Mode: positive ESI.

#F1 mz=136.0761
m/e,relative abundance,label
79.055,0.12,C6H7+
81.070,0.51,C6H9+
91.054,0.98,C7H7+
95.060,0.67,
96.045,0.19,C5H6NO+
109.065,0.33,C7H9O+
119.050,0.15,C8H7O+
127.076,0.28,
128.951,0.15,
136.076,1.00,C8H10NO+ precursor
Interpretation: Composition C8H10NO+; not identified further. Possibly formed in the source. Estimated probability 1.00. Retention time: 75 s.

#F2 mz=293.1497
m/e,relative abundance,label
70.066,0.30,C4H8N+
86.097,0.71,C5H12N+
96.044,0.39,C5H6NO+
114.055,0.48,C5H8NO2+
116.071,0.26,C5H10NO2+
136.076,0.41,C8H10NO+
165.055,0.20,C9H9O3+
182.082,0.36,C9H12NO3+
247.108,0.21,C13H15N2O3+
293.150,1.00,C15H21N2O4+ precursor
Interpretation: Ion formula probably C15H21N2O4+. Estimated probability 0.85. Retention time: 76 s.

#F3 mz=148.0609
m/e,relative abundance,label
56.050,0.10,C3H6N+
75.027,0.17,
84.045,1.00,C4H6NO+
84.081,0.39,
100.076,0.14,
102.055,0.31,C4H8NO2+
107.951,0.13,
121.065,0.09,
130.050,0.29,C5H8NO3+
130.087,0.16,
Interpretation: glutamic acid, NC(CCC(=O)O)C(=O)O; C5H9NO4, [M+H]+. No standard was run. Estimated probability 0.93. Retention time: 78 s.
Ranked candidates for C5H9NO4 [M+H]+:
  glutamic acid, NC(CCC(=O)O)C(=O)O: 0.93
  other: 0.07

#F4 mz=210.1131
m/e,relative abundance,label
62.061,0.58,C2H8NO+
87.044,0.13,C4H7O2+
96.044,0.51,C5H6NO+
107.049,0.43,C7H7O+
126.067,0.16,
154.061,0.34,
164.071,0.17,C9H10NO2+
192.103,0.16,C11H14NO2+
193.087,0.16,C11H13O3+
210.113,1.00,C11H16NO3+ precursor
Interpretation: C11H16NO3+; most likely C11H15NO3 as [M+H]+. No structure assigned. Estimated probability 0.92. Retention time: 81 s.
Ranked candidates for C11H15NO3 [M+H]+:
  N-(2-hydroxyethyl)-3-(4-hydroxyphenyl)propanamide, O=C(CCc1ccc(O)cc1)NCCO: 0.18
  NCCOC(=O)CCc1ccccc1O: 0.11
  NCCOC(=O)CCc1ccc(O)cc1 (in silico): 0.09
  other: 0.62

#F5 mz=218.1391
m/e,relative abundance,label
72.081,1.00,C4H10N+
74.060,0.43,C3H8NO+
81.034,0.23,C5H5O+
84.081,0.30,C5H10N+
85.065,0.31,C5H9O+
102.091,0.35,C5H12NO+
134.045,0.25,C4H8NO4+
148.097,0.37,C6H14NO3+
154.087,0.30,C8H12NO2+
172.133,0.47,C9H18NO2+
Interpretation: Composition C10H20NO4+; not identified further. Estimated probability 1.00. Retention time: 83 s.

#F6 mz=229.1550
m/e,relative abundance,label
70.066,0.14,C4H8N+
72.081,0.18,C4H10N+
86.097,0.75,C5H12N+
116.071,1.00,C5H10NO2+
121.065,0.11,C8H9O+
137.060,0.14,C8H9O2+
165.055,0.32,
183.066,0.69,
211.061,0.09,
229.155,0.13,C11H21N2O3+ precursor
Interpretation: C11H21N2O3+; most likely C11H20N2O3 as [M+H]+. No structure assigned. Estimated probability 0.91. Retention time: 87 s.
Ranked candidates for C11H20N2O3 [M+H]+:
  Leucylproline, CC(C)CC(N)C(=O)N1CCCC1C(=O)O: 0.21
  H-Ile-Pro-OH, CCC(C)C(N)C(=O)N1CCCC1C(=O)O: 0.17
  other: 0.62

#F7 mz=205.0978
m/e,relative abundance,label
60.045,0.09,C2H6NO+
128.071,0.07,C6H10NO2+
144.081,0.10,C10H10N+
146.060,0.52,C9H8NO+
159.092,0.10,C10H11N2+
163.940,0.09,
188.071,1.00,C11H10NO2+
188.082,0.13,
189.075,0.09,
205.098,0.15,C11H13N2O2+ precursor
Interpretation: C11H13N2O2+; most likely C11H12N2O2 as [M+H]+. No structure assigned. Estimated probability 0.87. Retention time: 91 s.
Ranked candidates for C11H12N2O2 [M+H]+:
  Tryptophan, NC(Cc1c[nH]c2ccccc12)C(=O)O: 0.22
  2-(1H-indol-3-ylmethylamino)acetic acid, O=C(O)CNCc1c[nH]c2ccccc12: 0.05
  other: 0.73

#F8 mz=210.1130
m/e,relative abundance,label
69.070,0.04,C5H9+
73.029,0.03,C3H5O2+
86.097,0.03,C5H12N+
96.044,0.29,C5H6NO+
164.071,0.02,C9H10NO2+
165.055,0.05,C9H9O3+
183.066,0.03,
192.103,0.04,C11H14NO2+
193.098,0.03,
210.113,1.00,C11H16NO3+ precursor
Interpretation: Ion formula probably C11H16NO3+. Estimated probability 0.68. Retention time: 92 s.
Ranked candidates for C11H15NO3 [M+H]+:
  6-(4-oxo-1-pyridinyl)hexanoic acid, O=C(O)CCCCCn1ccc(=O)cc1: 0.11
  2-(3-hydroxypyridin-1-ium-1-yl)-4-methylpentanoate, CC(C)CC(C(=O)[O-])[n+]1cccc(O)c1: 0.09
  other: 0.80

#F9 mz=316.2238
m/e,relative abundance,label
70.066,0.09,C4H8N+
85.029,0.26,C4H5O2+
86.097,1.00,C5H12N+
116.071,0.21,C5H10NO2+
137.060,0.12,C8H9O2+
155.071,0.08,C8H11O3+
173.129,0.10,C8H17N2O2+
199.181,0.33,C11H23N2O+
203.139,0.11,C9H19N2O3+
227.176,0.14,C12H23N2O2+
Interpretation: C15H30N3O4+; most likely C15H29N3O4 as [M+H]+. No structure assigned. Estimated probability 0.98. Retention time: 94 s.

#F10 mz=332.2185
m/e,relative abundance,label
72.081,0.06,C4H10N+
74.060,0.06,C3H8NO+
84.045,0.08,C4H6NO+
84.081,0.10,C5H10N+
86.097,0.23,C5H12N+
101.071,0.16,C4H9N2O+
143.118,0.06,C7H15N2O+
187.145,1.00,C9H19N2O2+
188.148,0.10,
215.139,0.27,C10H19N2O3+
Interpretation: C15H30N3O5+; most likely C15H29N3O5 as [M+H]+. No structure assigned. Estimated probability 0.98. Retention time: 106 s.
Ranked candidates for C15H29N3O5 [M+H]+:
  Thr-Leu-Val, CC(C)CC(NC(=O)C(N)C(C)O)C(=O)NC(C(=O)O)C(C)C: 0.16
  Thr-Ile-Val, CCC(C)C(NC(=O)C(N)C(C)O)C(=O)NC(C(=O)O)C(C)C: 0.11
  other: 0.73

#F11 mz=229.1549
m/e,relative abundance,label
70.066,0.23,C4H8N+
72.081,0.44,C4H10N+
86.097,0.99,C5H12N+
110.060,0.21,C6H8NO+
116.071,1.00,C5H10NO2+
121.065,0.43,C8H9O+
171.092,0.10,
212.093,0.09,
213.103,0.23,
229.154,0.18,C11H21N2O3+ precursor
Interpretation: C11H21N2O3+; most likely C11H20N2O3 as [M+H]+. No structure assigned. Class: Carboxylic acids and derivatives. Estimated probability 0.97. Retention time: 110 s.

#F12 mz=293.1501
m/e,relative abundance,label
70.065,0.29,C4H8N+
81.034,0.14,C5H5O+
86.097,0.14,C5H12N+
96.044,0.25,C5H6NO+
114.055,0.36,C5H8NO2+
116.071,0.27,C5H10NO2+
144.081,0.17,C10H10N+
164.038,0.19,
167.082,0.47,C8H11N2O2+
293.149,1.00,C15H21N2O4+ precursor
Interpretation: Ion formula probably C15H21N2O4+. Estimated probability 0.81. Retention time: 110 s.

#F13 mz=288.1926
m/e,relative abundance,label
70.066,0.09,C4H8N+
72.081,0.16,C4H10N+
75.056,0.09,C2H7N2O+
86.097,0.42,C5H12N+
128.107,0.13,C7H14NO+
130.050,0.21,C5H8NO3+
130.087,0.10,C6H12NO2+
143.118,1.00,C7H15N2O+
171.113,0.12,C8H15N2O2+
243.135,0.08,C11H19N2O4+
Interpretation: C13H26N3O4+; most likely C13H25N3O4 as [M+H]+. No structure assigned. Estimated probability 0.90. Retention time: 113 s.

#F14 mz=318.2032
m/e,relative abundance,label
60.045,0.11,C2H6NO+
70.066,0.12,C4H8N+
72.081,0.14,C4H10N+
86.097,0.39,C5H12N+
87.055,0.12,C3H7N2O+
154.087,0.13,C8H12NO2+
173.129,1.00,C8H17N2O2+
188.071,0.13,
189.124,0.30,C8H17N2O3+
201.124,0.26,C9H17N2O3+
Interpretation: C14H28N3O5+; most likely C14H27N3O5 as [M+H]+. No structure assigned. Estimated probability 0.92. Retention time: 114 s.
Ranked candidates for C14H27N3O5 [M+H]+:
  Ser-Ile-Val, CCC(C)C(NC(=O)C(N)CO)C(=O)NC(C(=O)O)C(C)C: 0.34
  Ser-Leu-Val, CC(C)CC(NC(=O)C(N)CO)C(=O)NC(C(=O)O)C(C)C: 0.11
  other: 0.55

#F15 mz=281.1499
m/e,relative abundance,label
72.081,0.12,C4H10N+
81.034,0.12,C5H5O+
86.097,0.12,C5H12N+
89.060,0.12,
110.060,0.21,C6H8NO+
116.071,0.12,C5H10NO2+
120.081,1.00,C8H10N+
134.082,0.52,C5H12NO3+
136.076,0.14,C8H10NO+
281.149,0.37,C14H21N2O4+ precursor
Interpretation: C14H21N2O4+; most likely C14H20N2O4 as [M+H]+. No structure assigned. Estimated probability 0.90. Retention time: 116 s.
Ranked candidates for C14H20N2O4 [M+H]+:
  COC(=O)C(NC(=O)C(N)Cc1ccccc1)C(C)O (in silico): 0.21
  other: 0.79

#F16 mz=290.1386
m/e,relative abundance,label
70.065,0.16,C4H8N+
72.081,0.09,C4H10N+
81.034,0.11,C5H5O+
84.081,0.15,C5H10N+
86.097,0.20,C5H12N+
116.071,0.10,C5H10NO2+
129.103,0.11,
230.118,0.12,C14H16NO2+
272.128,0.10,C16H18NO3+
290.138,1.00,C16H20NO4+ precursor
Interpretation: Composition C16H20NO4+; not identified further. Estimated probability 0.97. Retention time: 120 s.
Ranked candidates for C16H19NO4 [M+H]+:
  2-(hept-6-ynoylamino)-3-(4-hydroxyphenyl)propanoic acid, C#CCCCCC(=O)NC(Cc1ccc(O)cc1)C(=O)O: 0.19
  other: 0.81

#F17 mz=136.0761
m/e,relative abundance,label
81.070,0.12,C6H9+
91.054,1.00,C7H7+
95.060,0.49,
96.044,0.16,C5H6NO+
109.065,0.12,C7H9O+
110.060,0.10,C6H8NO+
119.049,0.11,C8H7O+
120.045,0.08,C7H6NO+
128.951,0.12,
136.076,0.63,C8H10NO+ precursor
Interpretation: Composition C8H10NO+; not identified further. Estimated probability 1.00. Retention time: 121 s.

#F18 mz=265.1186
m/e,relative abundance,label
72.081,0.18,
83.061,0.04,C4H7N2+
84.045,0.19,C4H6NO+
91.054,0.14,C7H7+ benzyl/tropylium
101.071,0.03,C4H9N2O+
129.066,0.14,C5H9N2O2+
130.050,1.00,C5H8NO3+ from *C(CCC(N)=O)C(=O)O
131.054,0.06,
136.076,0.17,C8H10NO+ from *NC(=O)Cc1ccccc1
147.077,0.12,C5H11N2O3+ from *NC(CCC(N)=O)C(=O)O
Interpretation: [M+H]+ of Phenylacetylglutamine (C13H16N2O4); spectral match. NC(=O)CCC(NC(=O)Cc1ccccc1)C(=O)O. Retention time: 122 s.

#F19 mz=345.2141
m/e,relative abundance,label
72.081,0.59,C4H10N+
86.097,0.81,C5H12N+
141.103,0.34,C7H13N2O+
155.118,0.15,C8H15N2O+
169.097,0.17,C8H13N2O2+
183.113,0.22,C9H15N2O2+
186.124,0.87,C8H16N3O2+
200.140,0.70,C9H18N3O2+
201.124,1.00,C9H17N2O3+
214.119,0.20,C9H16N3O3+
Interpretation: C15H29N4O5+; most likely C15H28N4O5 as [M+H]+. No structure assigned. Estimated probability 1.00. Retention time: 124 s.

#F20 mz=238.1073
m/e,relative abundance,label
89.060,0.28,C4H9O2+
121.065,0.24,C8H9O+
136.076,1.00,C8H10NO+
165.055,0.29,C9H9O3+
182.082,0.40,C9H12NO3+
192.102,0.38,C11H14NO2+
193.087,0.20,C11H13O3+
211.108,0.20,
220.097,0.46,C12H14NO3+
238.107,0.50,C12H16NO4+ precursor
Interpretation: Composition C12H16NO4+; not identified further. Estimated probability 1.00. Retention time: 126 s.

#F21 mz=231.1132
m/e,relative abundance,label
72.081,0.47,
84.081,0.11,
86.097,0.45,
105.070,0.12,
130.066,0.17,C9H8N+
158.097,1.00,C11H12N+
168.081,0.21,C12H10N+
188.071,0.25,C11H10NO2+
214.087,0.26,C13H12NO2+
231.113,0.35,C13H15N2O2+ precursor
Interpretation: [M+H]+ of C13H14N2O2. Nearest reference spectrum Tetrahydroharman-3-carboxylic acid, CC1NC(C(=O)O)Cc2c1[nH]c1ccccc21; the fit is partial, so an isomer is as likely. Retention time: 132 s.

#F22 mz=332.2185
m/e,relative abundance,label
70.066,0.19,C4H8N+
72.081,0.16,C4H10N+
74.060,0.17,C3H8NO+
84.045,0.24,C4H6NO+
86.097,1.00,C5H12N+
142.123,0.18,C8H16NO+
157.134,0.15,C8H17N2O+
187.145,0.40,C9H19N2O2+
215.139,0.29,C10H19N2O3+
219.134,0.32,C9H19N2O4+
Interpretation: C15H30N3O5+; most likely C15H29N3O5 as [M+H]+. No structure assigned. Estimated probability 0.94. Retention time: 133 s.
Ranked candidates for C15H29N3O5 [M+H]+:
  Ile-Thr-Val, CCC(C)C(N)C(=O)NC(C(=O)NC(C(=O)O)C(C)C)C(C)O: 0.13
  other: 0.87

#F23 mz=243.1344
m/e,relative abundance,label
70.066,0.05,C4H8N+
84.045,0.46,C4H6NO+
86.097,1.00,C5H12N+
129.066,0.06,C5H9N2O2+
130.050,0.04,
132.102,0.52,C6H14NO2+
141.066,0.05,
197.129,0.39,C10H17N2O2+
198.132,0.04,
243.134,0.09,C11H19N2O4+ precursor
Interpretation: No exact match. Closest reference: Pyroglutamylvaline, CC(C)C(NC(=O)C1CCC(=O)N1)C(=O)O ([M+H]+ 229.1183), shifted by +14.0157 (+CH2). Formula C11H18N2O4, [M+H]+. Probably one more CH2 (methylated form or homolog); the site is not known. The scaffold is a hypothesis. Retention time: 138 s.

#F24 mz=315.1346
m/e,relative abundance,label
70.066,0.43,C4H8N+
72.081,0.32,C4H10N+
81.034,0.24,C5H5O+
84.081,0.31,C5H10N+
86.097,0.72,C5H12N+
96.045,0.46,C5H6NO+
116.071,0.21,C5H10NO2+
146.097,0.21,C10H12N+
298.108,0.18,C17H16NO4+
315.133,1.00,C17H19N2O4+ precursor
Interpretation: Ion formula probably C17H19N2O4+. Estimated probability 0.55. Retention time: 139 s.

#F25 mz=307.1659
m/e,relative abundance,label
69.070,0.10,C5H9+
70.065,0.35,C4H8N+
72.081,0.10,C4H10N+
81.034,0.13,C5H5O+
86.097,0.16,C5H12N+
96.045,0.47,C5H6NO+
114.055,0.25,C5H8NO2+
116.071,0.57,C5H10NO2+
139.039,0.14,C7H7O3+
307.165,1.00,C16H23N2O4+ precursor
Interpretation: Composition C16H23N2O4+; not identified further. Estimated probability 0.94. Retention time: 143 s.

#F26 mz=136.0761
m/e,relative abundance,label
67.055,0.08,C5H7+
79.054,0.09,C6H7+
81.070,0.66,C6H9+
91.054,0.56,C7H7+
93.070,0.12,C7H9+
95.061,0.37,
95.086,0.47,
96.045,0.15,C5H6NO+
110.097,0.14,
136.076,1.00,C8H10NO+ precursor
Interpretation: Composition C8H10NO+; not identified further. Estimated probability 0.97. Retention time: 162 s.

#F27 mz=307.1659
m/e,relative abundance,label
124.076,0.03,
126.092,0.05,C7H12NO+
136.076,0.11,C8H10NO+
138.092,0.31,C8H12NO+
152.071,0.17,C8H10NO2+
164.071,1.00,C9H10NO2+
165.074,0.10,
170.081,0.05,C8H12NO3+
182.082,0.25,C9H12NO3+
307.166,0.04,C16H23N2O4+ precursor
Interpretation: Composition C16H23N2O4+; not identified further. Estimated probability 0.99. Retention time: 168 s.

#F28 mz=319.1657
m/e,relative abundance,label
70.065,0.12,C4H8N+
124.076,0.12,C7H10NO+
180.102,0.19,C10H14NO2+
246.136,0.14,C14H18N2O2+•
257.165,0.67,C16H21N2O+
258.169,0.14,
283.144,0.17,C17H19N2O2+
301.155,0.80,C17H21N2O3+
302.158,0.17,
319.166,1.00,C17H23N2O4+ precursor
Interpretation: C17H23N2O4+; most likely C17H22N2O4 as [M+H]+. No structure assigned. Estimated probability 0.91. Retention time: 171 s.

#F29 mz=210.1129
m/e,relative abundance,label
108.045,0.09,C6H6NO+
109.029,0.11,C6H5O2+
123.081,0.08,C8H11O+
124.076,1.00,C7H10NO+
125.079,0.07,
164.107,0.24,C10H14NO+
165.091,0.15,C10H13O2+
166.087,0.09,C9H12NO2+
192.102,0.17,C11H14NO2+
210.113,0.39,C11H16NO3+ precursor
Interpretation: C11H16NO3+; most likely C11H15NO3 as [M+H]+. No structure assigned. Estimated probability 0.75. Retention time: 171 s.

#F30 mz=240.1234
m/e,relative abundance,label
82.065,0.14,C5H8N+
85.065,0.11,C5H9O+
134.097,0.55,C9H12N+
148.112,0.29,C10H14N+
152.107,0.18,C9H14NO+
166.123,0.97,C10H16NO+
194.118,0.22,C11H16NO2+
198.113,0.23,C10H16NO3+
212.129,1.00,C11H18NO3+
240.123,0.27,C12H18NO4+ precursor
Interpretation: Composition C12H18NO4+; not identified further. Estimated probability 0.98. Retention time: 186 s.

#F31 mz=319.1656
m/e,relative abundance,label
124.076,0.05,C7H10NO+
148.076,0.96,C9H10NO+
149.079,0.09,
166.086,1.00,C9H12NO2+
167.090,0.10,
194.082,0.53,C10H12NO3+
195.085,0.06,
273.160,0.28,C16H21N2O2+
274.163,0.05,
301.155,0.15,C17H21N2O3+
Interpretation: Composition C17H23N2O4+; not identified further. Estimated probability 1.00. Retention time: 190 s.

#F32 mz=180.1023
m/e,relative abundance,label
111.969,0.03,
120.081,0.12,C8H10N+
121.089,0.06,C8H11N+•
121.101,0.02,C9H13+
123.081,0.05,C8H11O+
129.979,0.01,
136.076,0.01,C8H10NO+
162.091,0.06,C10H12NO+
164.071,0.01,C9H10NO2+
180.102,1.00,C10H14NO2+ precursor
Interpretation: Composition C10H14NO2+; not identified further. Estimated probability 1.00. Retention time: 211 s.

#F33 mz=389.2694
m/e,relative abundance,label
57.070,0.10,C4H9+
71.086,0.14,C5H11+
149.024,1.00,C8H5O3+
167.034,0.10,C8H7O4+
197.134,0.06,C15H17+
243.138,0.06,C16H19O2+
264.123,0.12,
307.242,0.11,C23H31+
325.253,0.07,C23H33O+
353.248,0.14,C24H33O2+
Interpretation: Composition C24H37O4+; not identified further. Estimated probability 1.00. Retention time: 218 s.

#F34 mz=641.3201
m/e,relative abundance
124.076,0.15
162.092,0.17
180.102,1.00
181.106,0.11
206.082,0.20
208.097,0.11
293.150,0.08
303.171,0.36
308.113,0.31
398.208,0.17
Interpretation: No annotation. Retention time: 227 s.

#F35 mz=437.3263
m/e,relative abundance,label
95.086,0.91,C7H11+
113.096,0.48,C7H13O+
213.164,0.65,C16H21+
231.175,0.39,C16H23O+
347.274,0.37,C26H35+
365.284,0.97,C26H37O+
366.287,0.35,
383.295,1.00,C26H39O2+
384.299,0.29,
401.305,0.74,C26H41O3+
Interpretation: C26H45O5+; most likely C26H44O5 as [M+H]+. No structure assigned. Estimated probability 0.78. Retention time: 235 s.

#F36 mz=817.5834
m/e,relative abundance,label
147.117,0.06,C11H15+
211.148,0.07,C16H19+
213.164,0.06,C16H21+
245.154,0.06,C16H21O2+
247.169,0.10,C16H23O2+
337.253,0.14,C24H33O+
355.264,1.00,C24H35O2+
356.267,0.26,
373.274,0.72,C24H37O3+
374.277,0.15,
Interpretation: Composition C48H81O10+; not identified further. Estimated probability 1.00. Retention time: 237 s.
Ranked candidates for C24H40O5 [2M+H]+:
  cholic acid, CC(CCC(=O)O)C1CCC2C3C(O)CC4CC(O)CCC4(C)C3CC(O)C12C: 0.30
  other: 0.70

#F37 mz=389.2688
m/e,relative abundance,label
145.102,0.22,C11H13+
149.024,0.48,C8H5O3+
197.133,0.23,C15H17+
243.138,0.50,C16H19O2+
245.154,0.24,C16H21O2+
307.242,0.42,C23H31+
335.237,0.65,C24H31O+
353.248,1.00,C24H33O2+
354.251,0.29,
371.258,0.35,C24H35O3+
Interpretation: Composition C24H37O4+; not identified further. Class: Steroids and steroid derivatives. Estimated probability 1.00. Retention time: 240 s.

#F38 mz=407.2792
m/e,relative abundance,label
147.117,0.14,C11H15+
197.133,0.14,C15H17+
213.164,0.21,C16H21+
243.138,0.53,
307.242,0.46,C23H31+
308.246,0.13,
335.237,0.26,C24H31O+
353.248,1.00,C24H33O2+
354.251,0.28,
371.258,0.26,C24H35O3+
Interpretation: Level 2: 3-alpha-7-beta-12-keto | C24H38O5 | [M+H]+ | CC(CCC(=O)O)C1CCC2C3C(O)CC4CC(O)CCC4(C)C3CC(=O)C12C. Retention time: 241 s.

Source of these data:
Sample origin: Homo sapiens
MS platform: Q Exactive
Preparation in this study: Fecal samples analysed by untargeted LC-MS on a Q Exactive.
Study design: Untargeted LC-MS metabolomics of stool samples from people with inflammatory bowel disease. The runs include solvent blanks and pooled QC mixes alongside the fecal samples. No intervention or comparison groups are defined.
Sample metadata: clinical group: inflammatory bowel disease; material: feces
Dataset: IBD Stool Samples Metabolomics
